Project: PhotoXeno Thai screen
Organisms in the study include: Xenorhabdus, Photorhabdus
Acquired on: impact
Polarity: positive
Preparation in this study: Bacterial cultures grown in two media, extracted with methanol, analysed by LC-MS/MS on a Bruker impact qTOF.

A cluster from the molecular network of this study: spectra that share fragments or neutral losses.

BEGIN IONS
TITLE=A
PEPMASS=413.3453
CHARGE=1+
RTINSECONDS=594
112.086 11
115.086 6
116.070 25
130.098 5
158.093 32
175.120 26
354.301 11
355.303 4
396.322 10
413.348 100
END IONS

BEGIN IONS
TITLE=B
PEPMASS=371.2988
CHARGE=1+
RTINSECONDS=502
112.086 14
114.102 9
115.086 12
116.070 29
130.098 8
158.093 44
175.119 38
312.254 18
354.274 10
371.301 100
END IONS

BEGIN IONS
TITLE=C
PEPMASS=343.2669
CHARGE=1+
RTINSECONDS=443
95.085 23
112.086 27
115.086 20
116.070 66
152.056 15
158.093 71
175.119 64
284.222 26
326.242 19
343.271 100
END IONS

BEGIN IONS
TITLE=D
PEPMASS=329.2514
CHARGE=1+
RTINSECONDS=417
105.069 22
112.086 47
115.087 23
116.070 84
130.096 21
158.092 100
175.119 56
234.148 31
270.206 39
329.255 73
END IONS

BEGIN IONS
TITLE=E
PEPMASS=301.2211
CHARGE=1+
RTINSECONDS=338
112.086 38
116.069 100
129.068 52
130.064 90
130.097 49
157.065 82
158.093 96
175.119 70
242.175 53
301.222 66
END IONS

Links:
A - C: 70.078 (+C5H10)
A - B: 42.046 (+C3H6)
A - D: 84.094 (+C6H12)
C - E: 42.046 (+C3H6)

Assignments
A: Putatively C16:0 N-Acyl Arginine (C22H44N4O3, [M+H]+): CCCCCCCCCCCCCCCC(=O)NC(CCCN=C(N)N)C(=O)O Chain isomers are possible.
C: Level 3: related to FA 12:1 amide of arginine, with -C (-12.0000 Da). Formula C17H34N4O3, [M+H]+. Treat the relationship as a lead only.
B: Likely formula C19H38N4O3 ([M+H]+, ion C19H39N4O3+). Class: Carboxylic acids and derivatives.
D: Formula C16H32N4O3, ion [M+H]+. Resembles C10:0 N-Acyl Arginine (CCCCCCCCCC(=O)NC(CCCN=C(N)N)C(=O)O) but not peak for peak; possibly an isomer.
E: Likely formula C14H28N4O3 ([M+H]+, ion C14H29N4O3+).
